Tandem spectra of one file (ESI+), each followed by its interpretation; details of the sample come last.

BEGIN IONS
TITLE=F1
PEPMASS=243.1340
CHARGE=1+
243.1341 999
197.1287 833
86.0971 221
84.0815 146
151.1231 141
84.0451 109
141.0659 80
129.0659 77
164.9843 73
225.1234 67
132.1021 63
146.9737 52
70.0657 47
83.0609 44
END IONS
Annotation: C11H19N2O4+; most likely C11H18N2O4 as [M+H]+. No structure assigned. (p = 0.82). It comes off at 30 s.
Peak formulas, by exact mass: 243.1341: precursor; 225.1234: C11H17N2O3+ (H2O lost); 197.1287: C10H17N2O2+ (CH2O2 lost); 151.1231: C9H15N2+ (C2H4O4 lost); 141.0659: C6H9N2O2+ (C5H10O2 lost); 132.1021: C6H14NO2+ (C5H5NO2 lost); 129.0659: C5H9N2O2+ (C6H10O2 lost); 86.0971: C5H12N+ (C6H7NO4 lost); 84.0815: C5H10N+ (C6H9NO4 lost); 84.0451: C4H6NO+ (C7H13NO3 lost); 83.0609: C4H7N2+ (C7H12O4 lost); 70.0657: C4H8N+ (C7H11NO4 lost)

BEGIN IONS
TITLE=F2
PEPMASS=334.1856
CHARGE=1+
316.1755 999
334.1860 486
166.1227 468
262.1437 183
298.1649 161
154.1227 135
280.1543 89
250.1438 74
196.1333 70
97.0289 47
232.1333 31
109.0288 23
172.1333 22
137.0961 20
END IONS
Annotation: C15H28NO7+; most likely C15H27NO7 as [M+H]+. No structure assigned. (p = 0.92). It comes off at 60 s.
Peak formulas, by exact mass: 334.1860: precursor; 316.1755: C15H26NO6+ (H2O lost); 298.1649: C15H24NO5+ (2 H2O lost); 280.1543: C15H22NO4+ (3 H2O lost); 262.1437: C15H20NO3+ (H8O4 lost); 250.1438: C14H20NO3+ (CH8O4 lost); 196.1333: C11H18NO2+ (C4H10O5 lost); 166.1227: C10H16NO+ (C5H12O6 lost); 154.1227: C9H16NO+ (C6H12O6 lost); 97.0289: C5H5O2+

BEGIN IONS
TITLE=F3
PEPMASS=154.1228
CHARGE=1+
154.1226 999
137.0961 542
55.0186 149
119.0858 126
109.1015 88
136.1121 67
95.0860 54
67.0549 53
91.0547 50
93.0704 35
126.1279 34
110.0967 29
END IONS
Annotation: Composition C9H16NO+; not identified further. (p = 1.00). It comes off at 50 s.
Peak formulas, by exact mass: 154.1226: precursor; 137.0961: C9H13O+ (NH3 lost); 136.1121: C9H14N+ (H2O lost); 126.1279: C8H16N+ (CO lost); 119.0858: C9H11+ (H2O + NH3 lost); 110.0967: C7H12N+ (C2H4O lost); 109.1015: C8H13+ (CH3NO lost); 95.0860: C7H11+ (C2H5NO lost); 93.0704: C7H9+ (C2H7NO lost); 91.0547: C7H7+ (C2H9NO lost); 67.0549: C5H7+ (C4H9NO lost); 55.0186: C3H3O+ (C6H13N lost)

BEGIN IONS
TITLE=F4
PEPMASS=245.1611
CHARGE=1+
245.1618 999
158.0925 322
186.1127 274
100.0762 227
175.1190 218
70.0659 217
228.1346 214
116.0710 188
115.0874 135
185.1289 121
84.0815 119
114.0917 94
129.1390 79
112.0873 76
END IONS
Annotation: Formula C10H20N4O3, ion [M+H]+. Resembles C4:0 N-Acyl Arginine (CCCC(=O)NC(CCCN=C(N)N)C(=O)O) but not peak for peak; possibly an isomer. It comes off at 28 s.
Peak formulas, by exact mass: 245.1618: precursor; 228.1346: C10H18N3O3+ (NH3 lost); 186.1127: C9H16NO3+ (CH5N3 lost); 185.1289: C9H17N2O2+ (CH4N2O lost); 175.1190: C6H15N4O2+ (C4H6O lost); 158.0925: C6H12N3O2+ (C4H9NO lost); 116.0710: C5H10NO2+ (C5H11N3O lost); 115.0874: C5H11N2O+ (C5H10N2O2 lost); 112.0873: C5H10N3+ (C5H11NO3 lost); 100.0762: C5H10NO+ (C5H11N3O2 lost); 70.0659: C4H8N+ (C6H13N3O3 lost)

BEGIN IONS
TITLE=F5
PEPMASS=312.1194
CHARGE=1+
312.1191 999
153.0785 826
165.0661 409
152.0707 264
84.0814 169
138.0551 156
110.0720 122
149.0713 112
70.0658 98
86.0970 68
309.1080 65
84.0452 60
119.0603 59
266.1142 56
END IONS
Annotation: Best formula C13H17N3O6 as [M+H]+; not identified further. It comes off at 38 s.
Peak formulas, by exact mass: 312.1191: precursor; 266.1142: C12H16N3O4+ (CH2O2 lost); 165.0661: C8H9N2O2+ (C5H9NO4 lost); 153.0785: C8H11NO2+•; 152.0707: C8H10NO2+ (C5H8N2O4 lost); 149.0713: C8H9N2O+ (C5H9NO5 lost); 138.0551: C7H8NO2+ (C6H10N2O4 lost); 119.0603: C7H7N2+ (C6H11NO6 lost); 110.0720: C5H8N3+; 86.0970: C5H12N+; 84.0814: C5H10N+; 84.0452: C4H6NO+; 70.0658: C4H8N+

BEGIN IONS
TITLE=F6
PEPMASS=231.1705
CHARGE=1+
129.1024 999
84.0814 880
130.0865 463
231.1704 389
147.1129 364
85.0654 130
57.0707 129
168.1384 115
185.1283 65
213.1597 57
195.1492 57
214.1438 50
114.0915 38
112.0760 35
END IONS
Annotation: C11H23N2O3+; most likely C11H22N2O3 as [M+H]+. No structure assigned. (p = 0.99). It comes off at 33 s.
Peak formulas, by exact mass: 231.1704: precursor; 214.1438: C11H20NO3+ (NH3 lost); 213.1597: C11H21N2O2+ (H2O lost); 195.1492: C11H19N2O+ (2 H2O lost); 185.1283: C9H17N2O2+ (C2H6O lost); 168.1384: C10H18NO+ (CH5NO2 lost); 147.1129: C6H15N2O2+ (C5H8O lost); 130.0865: C6H12NO2+ (C5H11NO lost); 129.1024: C6H13N2O+ (C5H10O2 lost); 85.0654: C5H9O+ (C6H14N2O2 lost); 84.0814: C5H10N+ (C6H13NO3 lost); 57.0707: C4H9+ (C7H14N2O3 lost)
Ranked candidates for C11H22N2O3 [M+H]+: 6-amino-2-(3-methylbutanoylamino)hexanoic acid, CC(C)CC(=O)NC(CCCCN)C(=O)O: 12%; Lys-C5:0, CCCCC(=O)NC(CCCCN)C(=O)O (in silico): 12%; 2-amino-6-(pentanoylamino)hexanoic acid, CCCCC(=O)NCCCCC(N)C(=O)O (in silico): 3%; none of these: 73%

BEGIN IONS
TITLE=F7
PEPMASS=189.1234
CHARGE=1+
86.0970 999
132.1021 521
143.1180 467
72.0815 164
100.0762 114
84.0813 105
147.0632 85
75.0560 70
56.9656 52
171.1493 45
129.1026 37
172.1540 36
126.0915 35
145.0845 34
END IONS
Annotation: C8H17N2O3+; most likely C8H16N2O3 as [M+H]+. No structure assigned. Class: Carboxylic acids and derivatives. (p = 0.97). It comes off at 34 s.
Peak formulas, by exact mass: 143.1180: C7H15N2O+ (CH2O2 lost); 132.1021: C6H14NO2+ (C2H3NO lost); 100.0762: C5H10NO+ (C3H7NO2 lost); 86.0970: C5H12N+ (C3H5NO3 lost); 84.0813: C5H10N+ (C3H7NO3 lost); 75.0560: C2H7N2O+ (C6H10O2 lost); 72.0815: C4H10N+ (C4H7NO3 lost)
Ranked candidates for C8H16N2O3 [M+H]+: Gly-Ile, CCC(C)C(NC(=O)CN)C(=O)O: 14%; Gly-Leu, CC(C)CC(NC(=O)CN)C(=O)O: 7%; none of these: 79%

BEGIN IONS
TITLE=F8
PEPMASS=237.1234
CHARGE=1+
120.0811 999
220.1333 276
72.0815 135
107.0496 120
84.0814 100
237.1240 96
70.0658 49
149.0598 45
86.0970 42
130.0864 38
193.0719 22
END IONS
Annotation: C12H17N2O3+; most likely C12H16N2O3 as [M+H]+. No structure assigned. Class: Carboxylic acids and derivatives. (p = 0.96). It comes off at 33 s.
Peak formulas, by exact mass: 237.1240: precursor; 149.0598: C9H9O2+ (C3H8N2O lost); 120.0811: C8H10N+ (C4H7NO3 lost); 107.0496: C7H7O+ (C5H10N2O2 lost); 86.0970: C5H12N+ (C7H5NO3 lost); 84.0814: C5H10N+ (C7H7NO3 lost); 72.0815: C4H10N+ (C8H7NO3 lost); 70.0658: C4H8N+ (C8H9NO3 lost)

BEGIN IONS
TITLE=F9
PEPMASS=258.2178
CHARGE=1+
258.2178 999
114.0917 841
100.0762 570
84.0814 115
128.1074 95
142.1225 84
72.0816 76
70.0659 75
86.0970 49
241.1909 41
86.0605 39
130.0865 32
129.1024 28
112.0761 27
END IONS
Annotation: C13H28N3O2+; most likely C13H27N3O2 as [M+H]+. No structure assigned. (p = 0.96). It comes off at 29 s.
Peak formulas, by exact mass: 258.2178: precursor; 241.1909: C13H25N2O2+ (NH3 lost); 142.1225: C8H16NO+ (C5H12N2O lost); 128.1074: C7H14NO+ (C6H14N2O lost); 114.0917: C6H12NO+ (C7H16N2O lost); 100.0762: C5H10NO+ (C8H18N2O lost); 86.0970: C5H12N+ (C8H16N2O2 lost); 86.0605: C4H8NO+ (C9H20N2O lost); 84.0814: C5H10N+ (C8H18N2O2 lost); 72.0816: C4H10N+ (C9H18N2O2 lost); 70.0659: C4H8N+ (C9H20N2O2 lost)
Ranked candidates for C13H27N3O2 [M+H]+: N-[4-[3-(propanoylamino)propylamino]butyl]propanamide, CCC(=O)NCCCCNCCCNC(=O)CC: 26%; none of these: 74%

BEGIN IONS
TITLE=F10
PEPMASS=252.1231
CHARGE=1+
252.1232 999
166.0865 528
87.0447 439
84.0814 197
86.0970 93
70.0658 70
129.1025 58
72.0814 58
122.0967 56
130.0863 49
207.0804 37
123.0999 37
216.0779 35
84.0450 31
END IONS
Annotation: Composition C13H18NO4+; not identified further. (p = 0.99). It comes off at 30 s.
Peak formulas, by exact mass: 252.1232: precursor; 166.0865: C9H12NO2+ (C4H6O2 lost); 130.0863: C6H12NO2+ (C7H6O2 lost); 122.0967: C8H12N+ (C5H6O4 lost); 87.0447: C4H7O2+ (C9H11NO2 lost); 86.0970: C5H12N+ (C8H6O4 lost); 84.0814: C5H10N+ (C8H8O4 lost); 84.0450: C4H6NO+ (C9H12O3 lost); 72.0814: C4H10N+ (C9H8O4 lost); 70.0658: C4H8N+ (C9H10O4 lost)

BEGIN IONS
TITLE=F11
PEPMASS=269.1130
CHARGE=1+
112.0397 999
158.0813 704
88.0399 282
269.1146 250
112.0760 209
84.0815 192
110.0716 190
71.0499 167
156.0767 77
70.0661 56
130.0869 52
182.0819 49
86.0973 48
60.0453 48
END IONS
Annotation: C12H17N2O5+; most likely C12H16N2O5 as [M+H]+. No structure assigned. Class: Carboxylic acids and derivatives. (p = 0.78). It comes off at 26 s.
Peak formulas, by exact mass: 269.1146: precursor; 182.0819: C9H12NO3+ (C3H5NO2 lost); 158.0813: C7H12NO3+ (C5H5NO2 lost); 130.0869: C6H12NO2+ (C6H5NO3 lost); 112.0760: C6H10NO+ (C6H7NO4 lost); 112.0397: C5H6NO2+ (C7H11NO3 lost); 88.0399: C3H6NO2+ (C9H11NO3 lost); 86.0973: C5H12N+ (C7H5NO5 lost); 84.0815: C5H10N+ (C7H7NO5 lost); 71.0499: C4H7O+ (C8H10N2O4 lost); 70.0661: C4H8N+ (C8H9NO5 lost); 60.0453: C2H6NO+
Ranked candidates for C12H16N2O5 [M+H]+: CCCC(=O)NC(Cn1ccc(=O)c(O)c1)C(=O)O (in silico): 14%; none of these: 86%

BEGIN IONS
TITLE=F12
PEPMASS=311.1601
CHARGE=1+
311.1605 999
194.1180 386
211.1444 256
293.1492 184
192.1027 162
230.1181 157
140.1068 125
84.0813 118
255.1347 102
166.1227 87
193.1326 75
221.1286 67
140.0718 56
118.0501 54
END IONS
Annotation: Ion formula probably C15H23N2O5+. (p = 0.77). It comes off at 50 s.
Peak formulas, by exact mass: 311.1605: precursor; 293.1492: C15H21N2O4+ (H2O lost); 255.1347: C12H19N2O4+ (C3H4O lost); 230.1181: C14H16NO2+ (CH7NO3 lost); 221.1286: C12H17N2O2+ (C3H6O3 lost); 211.1444: C11H19N2O2+ (C4H4O3 lost); 194.1180: C11H16NO2+ (C4H7NO3 lost); 192.1027: C11H14NO2+ (C4H9NO3 lost); 166.1227: C10H16NO+ (C5H7NO4 lost); 140.1068: C8H14NO+ (C7H9NO4 lost); 140.0718: C7H10NO2+ (C8H13NO3 lost); 118.0501: C4H8NO3+ (C11H15NO2 lost); 84.0813: C5H10N+

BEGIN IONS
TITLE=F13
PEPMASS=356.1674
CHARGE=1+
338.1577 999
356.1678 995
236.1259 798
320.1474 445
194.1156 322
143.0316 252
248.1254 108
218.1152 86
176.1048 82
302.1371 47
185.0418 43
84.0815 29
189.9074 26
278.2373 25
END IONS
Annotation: C15H27NNaO7+; most likely C15H27NO7 as [M+Na]+. No structure assigned. (p = 0.95). It comes off at 51 s.
Peak formulas, by exact mass: 356.1678: precursor; 338.1577: C15H25NNaO6+ (H2O lost); 248.1254: C12H19NNaO3+ (C3H8O4 lost); 236.1259: C11H19NNaO3+ (C4H8O4 lost); 218.1152: C11H17NNaO2+ (C4H10O5 lost); 194.1156: C9H17NNaO2+ (C6H10O5 lost); 185.0418: C6H10NaO5+ (C9H17NO2 lost); 176.1048: C9H15NNaO+ (C6H12O6 lost); 143.0316: C4H8NaO4+

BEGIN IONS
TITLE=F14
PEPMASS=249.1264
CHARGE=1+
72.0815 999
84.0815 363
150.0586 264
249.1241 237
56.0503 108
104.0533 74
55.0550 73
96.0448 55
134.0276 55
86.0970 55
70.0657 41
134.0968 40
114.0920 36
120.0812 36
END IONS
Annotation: C10H20N2O3S, [M+H]+: CSCCC(NC(=O)C(N)C(C)C)C(=O)O or an isomer (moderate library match). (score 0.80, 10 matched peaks). It comes off at 31 s.
Peak formulas, by exact mass: 150.0586: C5H12NO2S+ (C5H9NO lost); 104.0533: C4H10NS+ (C6H11NO3 lost); 86.0970: C5H12N+ (C5H9NO3S lost); 84.0815: C5H10N+ (C5H11NO3S lost); 72.0815: C4H10N+ (C6H11NO3S lost); 70.0657: C4H8N+ (C6H13NO3S lost); 56.0503: C3H6N+ (C7H15NO3S lost); 55.0550: C4H7+ (C6H14N2O3S lost)

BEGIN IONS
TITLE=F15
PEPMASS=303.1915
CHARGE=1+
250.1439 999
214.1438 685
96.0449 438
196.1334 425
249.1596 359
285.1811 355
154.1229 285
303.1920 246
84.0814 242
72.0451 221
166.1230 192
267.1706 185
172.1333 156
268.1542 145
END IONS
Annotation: Composition C14H27N2O5+; not identified further. (p = 0.98). It comes off at 29 s.
Peak formulas, by exact mass: 303.1920: precursor; 285.1811: C14H25N2O4+ (H2O lost); 268.1542: C14H22NO4+ (H2O + NH3 lost); 267.1706: C14H23N2O3+ (2 H2O lost); 250.1439: C14H20NO3+ (2 H2O + NH3 lost); 249.1596: C14H21N2O2+ (3 H2O lost); 214.1438: C11H20NO3+ (C3H7NO2 lost); 196.1334: C11H18NO2+ (C3H9NO3 lost); 172.1333: C9H18NO2+ (C5H9NO3 lost); 166.1230: C10H16NO+ (C4H11NO4 lost); 154.1229: C9H16NO+ (C5H11NO4 lost); 96.0449: C5H6NO+; 84.0814: C5H10N+; 72.0451: C3H6NO+

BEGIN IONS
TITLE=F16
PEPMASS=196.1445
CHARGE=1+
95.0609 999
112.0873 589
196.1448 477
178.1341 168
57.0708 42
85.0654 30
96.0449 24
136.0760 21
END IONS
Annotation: Composition C10H18N3O+; not identified further. (p = 1.00). It comes off at 36 s.
Peak formulas, by exact mass: 196.1448: precursor; 178.1341: C10H16N3+ (H2O lost); 112.0873: C5H10N3+ (C5H8O lost); 95.0609: C5H7N2+ (C5H11NO lost); 57.0708: C4H9+ (C6H9N3O lost)

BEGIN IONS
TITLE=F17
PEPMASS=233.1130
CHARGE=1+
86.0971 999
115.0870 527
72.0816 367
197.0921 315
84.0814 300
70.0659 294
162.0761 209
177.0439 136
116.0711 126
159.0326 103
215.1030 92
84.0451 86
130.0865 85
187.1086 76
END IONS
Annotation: C9H17N2O5+; most likely C9H16N2O5 as [M+H]+. No structure assigned. (p = 0.94). It comes off at 26 s.
Peak formulas, by exact mass: 215.1030: C9H15N2O4+ (H2O lost); 197.0921: C9H13N2O3+ (2 H2O lost); 187.1086: C8H15N2O3+ (CH2O2 lost); 162.0761: C6H12NO4+ (C3H5NO lost); 130.0865: C6H12NO2+ (C3H5NO3 lost); 116.0711: C5H10NO2+ (C4H7NO3 lost); 115.0870: C5H11N2O+ (C4H6O4 lost); 86.0971: C5H12N+ (C4H5NO5 lost); 84.0814: C5H10N+ (C4H7NO5 lost); 84.0451: C4H6NO+ (C5H11NO4 lost); 72.0816: C4H10N+ (C5H7NO5 lost); 70.0659: C4H8N+ (C5H9NO5 lost)

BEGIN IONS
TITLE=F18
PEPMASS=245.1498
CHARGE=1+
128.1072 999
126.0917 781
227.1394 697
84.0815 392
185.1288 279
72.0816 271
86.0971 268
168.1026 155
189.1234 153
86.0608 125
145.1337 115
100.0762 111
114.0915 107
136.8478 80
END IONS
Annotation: C11H21N2O4+; most likely C11H20N2O4 as [M+H]+. No structure assigned. Class: Fatty Acyls. (p = 0.90). It comes off at 45 s.
Peak formulas, by exact mass: 227.1394: C11H19N2O3+ (H2O lost); 189.1234: C8H17N2O3+ (C3H4O lost); 185.1288: C9H17N2O2+ (C2H4O2 lost); 168.1026: C9H14NO2+ (C2H7NO2 lost); 145.1337: C7H17N2O+ (C4H4O3 lost); 128.1072: C7H14NO+ (C4H7NO3 lost); 126.0917: C7H12NO+ (C4H9NO3 lost); 114.0915: C6H12NO+ (C5H9NO3 lost); 100.0762: C5H10NO+ (C6H11NO3 lost); 86.0971: C5H12N+ (C6H9NO4 lost); 86.0608: C4H8NO+ (C7H13NO3 lost); 84.0815: C5H10N+ (C6H11NO4 lost); 72.0816: C4H10N+ (C7H11NO4 lost)
Ranked candidates for C11H20N2O4 [M+H]+: CC(=O)NCCCCCNC(=O)CCC(=O)O (in silico): 22%; none of these: 78%

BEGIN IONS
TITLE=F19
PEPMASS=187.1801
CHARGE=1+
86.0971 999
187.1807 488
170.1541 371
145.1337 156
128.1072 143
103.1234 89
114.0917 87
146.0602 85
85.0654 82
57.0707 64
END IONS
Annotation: C10H23N2O+; most likely C10H22N2O as [M+H]+. No structure assigned. (p = 0.97). It comes off at 50 s.
Peak formulas, by exact mass: 187.1807: precursor; 170.1541: C10H20NO+ (NH3 lost); 145.1337: C7H17N2O+ (C3H6 lost); 128.1072: C7H14NO+ (C3H9N lost); 114.0917: C6H12NO+ (C4H11N lost); 103.1234: C5H15N2+ (C5H8O lost); 86.0971: C5H12N+ (C5H11NO lost); 85.0654: C5H9O+ (C5H14N2 lost); 57.0707: C4H9+ (C6H14N2O lost)
Ranked candidates for C10H22N2O [M+H]+: C5:0 Cadaverine, CCCCC(=O)NCCCCCN (in silico): 6%; N-(5-aminopentyl)-3-methylbutanamide, CC(C)CC(=O)NCCCCCN (in silico): 5%; none of these: 89%

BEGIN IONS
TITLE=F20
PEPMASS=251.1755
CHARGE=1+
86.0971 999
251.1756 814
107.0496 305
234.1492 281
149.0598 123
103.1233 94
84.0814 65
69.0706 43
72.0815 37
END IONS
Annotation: C14H23N2O2+; most likely C14H22N2O2 as [M+H]+. No structure assigned. (p = 0.90). It comes off at 45 s.
Peak formulas, by exact mass: 251.1756: precursor; 234.1492: C14H20NO2+ (NH3 lost); 149.0598: C9H9O2+ (C5H14N2 lost); 107.0496: C7H7O+ (C7H16N2O lost); 103.1233: C5H15N2+ (C9H8O2 lost); 86.0971: C5H12N+ (C9H11NO2 lost); 84.0814: C5H10N+ (C9H13NO2 lost); 69.0706: C5H9+ (C9H14N2O2 lost)
Ranked candidates for C14H22N2O2 [M+H]+: NCCCCCNC(=O)CCc1ccc(O)cc1 (in silico): 22%; none of these: 78%

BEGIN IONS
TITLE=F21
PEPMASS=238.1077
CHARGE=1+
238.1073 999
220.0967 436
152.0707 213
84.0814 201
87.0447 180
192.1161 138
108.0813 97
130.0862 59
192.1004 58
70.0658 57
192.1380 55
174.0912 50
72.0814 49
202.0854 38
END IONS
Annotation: Composition C12H16NO4+; not identified further. (p = 0.98). It comes off at 26 s.
Peak formulas, by exact mass: 238.1073: precursor; 220.0967: C12H14NO3+ (H2O lost); 174.0912: C11H12NO+ (CH2O2 + H2O lost); 152.0707: C8H10NO2+ (C4H6O2 lost); 130.0862: C6H12NO2+ (C6H4O2 lost); 108.0813: C7H10N+ (C5H6O4 lost); 87.0447: C4H7O2+ (C8H9NO2 lost); 84.0814: C5H10N+ (C7H6O4 lost); 72.0814: C4H10N+ (C8H6O4 lost); 70.0658: C4H8N+ (C8H8O4 lost)

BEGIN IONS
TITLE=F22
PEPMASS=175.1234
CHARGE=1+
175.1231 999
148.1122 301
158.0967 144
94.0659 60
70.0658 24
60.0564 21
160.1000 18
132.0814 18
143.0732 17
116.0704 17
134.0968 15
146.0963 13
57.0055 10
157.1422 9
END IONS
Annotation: Composition C11H15N2+; not identified further. Possibly formed in the source. (p = 0.97). It comes off at 41 s.
Peak formulas, by exact mass: 175.1231: precursor; 158.0967: C11H12N+ (NH3 lost); 148.1122: C10H14N+ (HCN lost); 146.0963: C10H12N+ (CH3N lost); 134.0968: C9H12N+ (C2H3N lost); 132.0814: C9H10N+ (C2H5N lost); 94.0659: C6H8N+ (C5H7N lost); 70.0658: C4H8N+ (C7H7N lost)

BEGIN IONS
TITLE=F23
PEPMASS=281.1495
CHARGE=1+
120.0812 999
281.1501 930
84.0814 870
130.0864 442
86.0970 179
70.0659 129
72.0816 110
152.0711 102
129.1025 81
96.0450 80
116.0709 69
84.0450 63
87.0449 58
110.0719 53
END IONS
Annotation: Composition C14H21N2O4+; not identified further. (p = 0.95). It comes off at 27 s.
Peak formulas, by exact mass: 281.1501: precursor; 152.0711: C8H10NO2+ (C6H11NO2 lost); 130.0864: C6H12NO2+ (C8H9NO2 lost); 129.1025: C6H13N2O+ (C8H8O3 lost); 120.0812: C8H10N+ (C6H11NO4 lost); 116.0709: C5H10NO2+ (C9H11NO2 lost); 96.0450: C5H6NO+ (C9H15NO3 lost); 87.0449: C4H7O2+ (C10H14N2O2 lost); 86.0970: C5H12N+ (C9H9NO4 lost); 84.0814: C5H10N+ (C9H11NO4 lost); 84.0450: C4H6NO+ (C10H15NO3 lost); 72.0816: C4H10N+; 70.0659: C4H8N+

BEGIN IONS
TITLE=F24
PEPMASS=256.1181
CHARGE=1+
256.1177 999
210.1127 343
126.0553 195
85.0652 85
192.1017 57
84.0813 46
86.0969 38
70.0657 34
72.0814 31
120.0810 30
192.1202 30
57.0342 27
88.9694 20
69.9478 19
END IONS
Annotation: C12H18NO5+; most likely C12H17NO5 as [M+H]+. No structure assigned. (p = 0.87). It comes off at 36 s.
Peak formulas, by exact mass: 256.1177: precursor; 210.1127: C11H16NO3+ (CH2O2 lost); 192.1017: C11H14NO2+ (CH2O2 + H2O lost); 126.0553: C6H8NO2+ (C6H10O3 lost); 120.0810: C8H10N+ (C4H8O5 lost); 86.0969: C5H12N+ (C7H6O5 lost); 85.0652: C5H9O+ (C7H9NO4 lost); 84.0813: C5H10N+ (C7H8O5 lost); 72.0814: C4H10N+ (C8H8O5 lost); 70.0657: C4H8N+ (C8H10O5 lost); 57.0342: C3H5O+ (C9H13NO4 lost)

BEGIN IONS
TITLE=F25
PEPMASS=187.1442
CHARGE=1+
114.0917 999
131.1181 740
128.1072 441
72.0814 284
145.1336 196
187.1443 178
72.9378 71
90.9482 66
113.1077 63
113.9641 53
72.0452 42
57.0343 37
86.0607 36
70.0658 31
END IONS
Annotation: C9H19N2O2+; most likely C9H18N2O2 as [M+H]+. No structure assigned. Class: Carboxylic acids and derivatives. (p = 0.98). It comes off at 36 s.
Peak formulas, by exact mass: 187.1443: precursor; 145.1336: C7H17N2O+ (C2H2O lost); 131.1181: C6H15N2O+ (C3H4O lost); 128.1072: C7H14NO+ (C2H5NO lost); 114.0917: C6H12NO+ (C3H7NO lost); 113.1077: C6H13N2+ (C3H6O2 lost); 72.0814: C4H10N+ (C5H9NO2 lost); 72.0452: C3H6NO+ (C6H13NO lost)
Ranked candidates for C9H18N2O2 [M+H]+: N-(4-acetamidobutyl)propanamide, CCC(=O)NCCCCNC(C)=O (in silico): 23%; none of these: 77%

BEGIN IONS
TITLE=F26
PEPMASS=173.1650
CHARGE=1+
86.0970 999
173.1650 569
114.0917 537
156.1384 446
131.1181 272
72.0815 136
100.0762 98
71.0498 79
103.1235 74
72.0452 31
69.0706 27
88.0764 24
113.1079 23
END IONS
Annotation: C9H21N2O+; most likely C9H20N2O as [M+H]+. No structure assigned. Class: Carboximidic acids and derivatives. (p = 1.00). It comes off at 27 s.
Peak formulas, by exact mass: 173.1650: precursor; 156.1384: C9H18NO+ (NH3 lost); 131.1181: C6H15N2O+ (C3H6 lost); 114.0917: C6H12NO+ (C3H9N lost); 103.1235: C5H15N2+ (C4H6O lost); 100.0762: C5H10NO+ (C4H11N lost); 86.0970: C5H12N+ (C4H9NO lost); 72.0815: C4H10N+ (C5H11NO lost); 71.0498: C4H7O+ (C5H14N2 lost)
Ranked candidates for C9H20N2O [M+H]+: N-(5-aminopentyl)butanamide, CCCC(=O)NCCCCCN (in silico): 10%; N-(5-aminopentyl)-2-methylpropanamide, CC(C)C(=O)NCCCCCN: 9%; none of these: 81%

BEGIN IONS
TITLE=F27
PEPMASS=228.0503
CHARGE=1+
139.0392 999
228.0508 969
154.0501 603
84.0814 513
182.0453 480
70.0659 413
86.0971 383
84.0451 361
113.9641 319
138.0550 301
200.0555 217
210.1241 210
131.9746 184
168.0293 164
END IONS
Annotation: C9H10NO6+; most likely C9H9NO6 as [M+H]+. No structure assigned. (p = 0.71). It comes off at 32 s.
Peak formulas, by exact mass: 228.0508: precursor; 200.0555: C8H10NO5+ (CO lost); 182.0453: C8H8NO4+ (CH2O2 lost); 168.0293: C7H6NO4+ (C2H4O2 lost); 154.0501: C7H8NO3+ (C2H2O3 lost); 139.0392: C7H7O3+ (C2H3NO3 lost); 138.0550: C7H8NO2+ (C2H2O4 lost); 84.0451: C4H6NO+ (C5H4O5 lost)

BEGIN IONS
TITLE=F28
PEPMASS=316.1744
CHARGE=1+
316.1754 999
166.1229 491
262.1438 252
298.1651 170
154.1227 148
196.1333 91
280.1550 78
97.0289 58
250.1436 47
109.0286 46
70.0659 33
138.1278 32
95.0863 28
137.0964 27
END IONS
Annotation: Composition C15H26NO6+; not identified further. (p = 1.00). It comes off at 51 s.
Peak formulas, by exact mass: 316.1754: precursor; 298.1651: C15H24NO5+ (H2O lost); 280.1550: C15H22NO4+ (2 H2O lost); 262.1438: C15H20NO3+ (3 H2O lost); 250.1436: C14H20NO3+ (CH6O3 lost); 196.1333: C11H18NO2+ (C4H8O4 lost); 166.1229: C10H16NO+ (C5H10O5 lost); 154.1227: C9H16NO+ (C6H10O5 lost); 138.1278: C9H16N+ (C6H10O6 lost); 137.0964: C9H13O+ (C6H13NO5 lost); 109.0286: C6H5O2+; 97.0289: C5H5O2+; 95.0863: C7H11+; 70.0659: C4H8N+

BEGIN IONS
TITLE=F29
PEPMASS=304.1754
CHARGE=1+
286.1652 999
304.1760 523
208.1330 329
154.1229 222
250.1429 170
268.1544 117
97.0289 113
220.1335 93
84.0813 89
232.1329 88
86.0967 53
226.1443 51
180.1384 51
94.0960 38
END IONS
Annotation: C14H26NO6+; most likely C14H25NO6 as [M+H]+. No structure assigned. (p = 0.97). It comes off at 47 s.
Peak formulas, by exact mass: 304.1760: precursor; 286.1652: C14H24NO5+ (H2O lost); 268.1544: C14H22NO4+ (2 H2O lost); 232.1329: C14H18NO2+ (H8O4 lost); 226.1443: C12H20NO3+ (C2H6O3 lost); 220.1335: C13H18NO2+ (CH8O4 lost); 208.1330: C12H18NO2+ (C2H8O4 lost); 180.1384: C11H18NO+ (C3H8O5 lost); 154.1229: C9H16NO+ (C5H10O5 lost); 97.0289: C5H5O2+; 86.0967: C5H12N+; 84.0813: C5H10N+
Ranked candidates for C14H25NO6 [M+H]+: CC(C)CC1CC(=O)N(CC2(O)OCC(O)C(O)C2O)C1: 11%; O=C1CC2(CCCCC2)CN1C(O)C(O)C(O)C(O)CO (in silico): 3%; none of these: 86%

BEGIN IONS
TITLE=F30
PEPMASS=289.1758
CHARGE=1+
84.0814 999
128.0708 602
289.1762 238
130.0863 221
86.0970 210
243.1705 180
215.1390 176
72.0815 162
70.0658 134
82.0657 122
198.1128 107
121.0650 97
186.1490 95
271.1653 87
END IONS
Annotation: C13H25N2O5+; most likely C13H24N2O5 as [M+H]+. No structure assigned. Class: Carboxylic acids and derivatives. (p = 0.92). It comes off at 29 s.
Peak formulas, by exact mass: 289.1762: precursor; 271.1653: C13H23N2O4+ (H2O lost); 243.1705: C12H23N2O3+ (CH2O2 lost); 215.1390: C10H19N2O3+ (C3H6O2 lost); 198.1128: C10H16NO3+ (C3H9NO2 lost); 186.1490: C10H20NO2+ (C3H5NO3 lost); 130.0863: C6H12NO2+ (C7H13NO3 lost); 128.0708: C6H10NO2+ (C7H15NO3 lost); 121.0650: C8H9O+ (C5H16N2O4 lost); 86.0970: C5H12N+; 84.0814: C5H10N+; 82.0657: C5H8N+; 72.0815: C4H10N+; 70.0658: C4H8N+

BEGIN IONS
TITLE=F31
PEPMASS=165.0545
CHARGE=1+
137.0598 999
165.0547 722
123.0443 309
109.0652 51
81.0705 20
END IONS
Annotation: Composition C9H9O3+; not identified further. (p = 1.00). It comes off at 62 s.
Peak formulas, by exact mass: 165.0547: precursor; 137.0598: C8H9O2+ (CO lost); 123.0443: C7H7O2+ (C2H2O lost); 109.0652: C7H9O+ (C2O2 lost)

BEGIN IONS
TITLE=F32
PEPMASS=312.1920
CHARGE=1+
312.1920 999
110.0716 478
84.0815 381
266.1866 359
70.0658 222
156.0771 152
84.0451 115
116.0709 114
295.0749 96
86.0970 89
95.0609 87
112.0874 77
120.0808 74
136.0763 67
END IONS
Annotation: C15H26N3O4+; most likely C15H25N3O4 as [M+H]+. No structure assigned. (p = 0.89). It comes off at 33 s.
Peak formulas, by exact mass: 312.1920: precursor; 266.1866: C14H24N3O2+ (CH2O2 lost); 156.0771: C6H10N3O2+ (C9H16O2 lost); 136.0763: C8H10NO+ (C7H16N2O3 lost); 120.0808: C8H10N+ (C7H16N2O4 lost); 116.0709: C5H10NO2+ (C10H16N2O2 lost); 112.0874: C5H10N3+; 110.0716: C5H8N3+; 95.0609: C5H7N2+; 86.0970: C5H12N+; 84.0815: C5H10N+; 84.0451: C4H6NO+; 70.0658: C4H8N+

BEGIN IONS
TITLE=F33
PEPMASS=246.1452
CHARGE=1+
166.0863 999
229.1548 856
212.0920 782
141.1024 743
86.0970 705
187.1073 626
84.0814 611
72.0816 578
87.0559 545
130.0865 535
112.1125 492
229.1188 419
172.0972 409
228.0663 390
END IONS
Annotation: C10H20N3O4+; most likely C10H19N3O4 as [M+H]+. No structure assigned. Class: Carboxylic acids and derivatives. (p = 0.99). It comes off at 31 s.
Peak formulas, by exact mass: 229.1188: C10H17N2O4+ (NH3 lost); 187.1073: C8H15N2O3+ (C2H5NO lost); 172.0972: C8H14NO3+ (C2H6N2O lost); 166.0863: C9H12NO2+ (CH8N2O2 lost); 141.1024: C7H13N2O+ (C3H7NO3 lost); 130.0865: C6H12NO2+ (C4H8N2O2 lost); 112.1125: C7H14N+ (C3H6N2O4 lost); 87.0559: C3H7N2O+ (C7H13NO3 lost); 86.0970: C5H12N+ (C5H8N2O4 lost); 84.0814: C5H10N+ (C5H10N2O4 lost); 72.0816: C4H10N+ (C6H10N2O4 lost)

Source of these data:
Species: Homo sapiens
MS platform: Q Exactive
Study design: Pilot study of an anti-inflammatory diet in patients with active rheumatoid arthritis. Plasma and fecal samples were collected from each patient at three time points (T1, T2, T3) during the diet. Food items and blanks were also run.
Extract: methanol-water (1:1)
Treatment: anti-inflammatory diet
Method: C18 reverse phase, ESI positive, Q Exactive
Clinical group: rheumatoid arthritis
Material: feces
Time: visit T2
Dataset: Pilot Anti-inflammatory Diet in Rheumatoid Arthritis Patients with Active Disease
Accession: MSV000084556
